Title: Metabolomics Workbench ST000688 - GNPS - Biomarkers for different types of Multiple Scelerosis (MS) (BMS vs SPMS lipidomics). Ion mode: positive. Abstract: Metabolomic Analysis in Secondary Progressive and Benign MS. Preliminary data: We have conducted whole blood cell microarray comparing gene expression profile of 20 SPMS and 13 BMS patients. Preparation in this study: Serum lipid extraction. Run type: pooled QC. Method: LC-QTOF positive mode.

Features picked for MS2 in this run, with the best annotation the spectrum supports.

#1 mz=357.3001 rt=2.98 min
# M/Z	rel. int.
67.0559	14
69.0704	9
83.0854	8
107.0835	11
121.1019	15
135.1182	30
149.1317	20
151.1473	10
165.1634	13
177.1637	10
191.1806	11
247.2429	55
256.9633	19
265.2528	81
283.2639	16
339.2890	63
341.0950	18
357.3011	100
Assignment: Tentative: MG 18:1 (C21H40O4, [M+H]+). The chain is known only by its carbons and double bonds.
Peak formulas, by exact mass: m/z 69.0704 C5H9+ | m/z 83.0854 C6H11+ | m/z 121.1019 C9H13+ | m/z 149.1317 C11H17+ | m/z 151.1473 C11H19+ | m/z 165.1634 C12H21+ (C9H20O4 lost) | m/z 177.1637 C13H21+ (C8H20O4 lost) | m/z 191.1806 C14H23+ (C7H18O4 lost) | m/z 247.2429 C18H31+ (C3H10O4 lost) | m/z 265.2528 C18H33O+ (C3H8O3 lost) | m/z 283.2639 C18H35O2+ (C3H6O2 lost) | m/z 339.2890 C21H39O3+ (H2O lost) | m/z 357.3011 C21H41O4+ precursor

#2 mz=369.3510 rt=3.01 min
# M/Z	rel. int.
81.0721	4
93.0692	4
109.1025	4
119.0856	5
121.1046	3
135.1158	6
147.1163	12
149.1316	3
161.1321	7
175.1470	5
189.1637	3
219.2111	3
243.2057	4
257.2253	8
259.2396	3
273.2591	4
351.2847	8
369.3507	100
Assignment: The ion is C27H45+. Likely class: Steroids and steroid derivatives.
Peak formulas, by exact mass: m/z 93.0692 C7H9+ | m/z 119.0856 C9H11+ | m/z 135.1158 C10H15+ | m/z 147.1163 C11H15+ | m/z 149.1316 C11H17+ | m/z 161.1321 C12H17+ | m/z 175.1470 C13H19+ (C14H26 lost) | m/z 189.1637 C14H21+ (C13H24 lost) | m/z 219.2111 C16H27+ (C11H18 lost) | m/z 257.2253 C19H29+ (C8H16 lost) | m/z 273.2591 C20H33+ (C7H12 lost) | m/z 369.3507 C27H45+ precursor
Candidates, with the chance of each: 0.09 CC(C)CCCC(C)C1CCC2C1(C)CCC1C3(C)CCC(O)CC3CCC12O as [M+H-2H2O]+ | 0.06 CC(C)CCCC(C)C1CCC2C3C=CC4=CCCCC4(C)C3CCC12C as [M+H]+ | 0.04 CC(C)CCCC(C)C1(O)CCC2C3CCC4CC(O)CCC4(C)C3CCC21C as [M+H-2H2O]+ | 0.04 Cholesterol, CC(C)CCCC(C)C1CCC2C3CC=C4CC(O)CCC4(C)C3CCC12C as [M+H-H2O]+ | 0.77 none of these

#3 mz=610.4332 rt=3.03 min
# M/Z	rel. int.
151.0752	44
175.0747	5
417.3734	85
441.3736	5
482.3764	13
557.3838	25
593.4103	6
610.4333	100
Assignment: C34H60NO8+; most likely C34H56O8 as [M+NH4]+. No structure assigned. Likely class: Prenol lipids.
Peak formulas, by exact mass: m/z 151.0752 C9H11O2+ | m/z 175.0747 C11H11O2+ | m/z 417.3734 C28H49O2+ (C6H11NO6 lost) | m/z 441.3736 C30H49O2+ (C4H11NO6 lost) | m/z 482.3764 C32H50O3+• | m/z 557.3838 C34H53O6+ (2 H2O + NH3 lost) | m/z 610.4333 C34H60NO8+ precursor
Candidates for C34H56O8 [M+NH4]+, with the chance of each: 0.19 Cc1c(OC2OC(C(=O)O)C(O)C(O)C2O)cc2c(c1C)OC(C)(CCCC(C)CCCC(C)CCCC(C)C)CC2 (in silico) | 0.81 none of these

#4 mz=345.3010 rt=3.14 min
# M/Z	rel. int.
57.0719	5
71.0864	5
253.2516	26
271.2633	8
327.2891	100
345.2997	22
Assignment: The ion is C20H41O4+. Likely class: Glycerolipids.
Peak formulas, by exact mass: m/z 71.0864 C5H11+ | m/z 253.2516 C17H33O+ (C3H8O3 lost) | m/z 271.2633 C17H35O2+ (C3H6O2 lost) | m/z 327.2891 C20H39O3+ (H2O lost) | m/z 345.2997 C20H41O4+ precursor

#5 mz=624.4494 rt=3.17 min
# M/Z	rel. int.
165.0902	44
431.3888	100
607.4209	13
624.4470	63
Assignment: C35H62NO8+; most likely C35H58O8 as [M+NH4]+. No structure assigned. Likely class: Prenol lipids.
Peak formulas, by exact mass: m/z 165.0902 C10H13O2+ | m/z 431.3888 C29H51O2+ (C6H11NO6 lost) | m/z 607.4209 C35H59O8+ (NH3 lost) | m/z 624.4470 C35H62NO8+ precursor
Candidates for C35H58O8 [M+NH4]+, with the chance of each: 0.23 Cc1c(C)c2c(c(C)c1OC1OC(C(=O)O)C(O)C(O)C1O)CCC(C)(CCCC(C)CCCC(C)CCCC(C)C)O2 (in silico) | 0.77 none of these
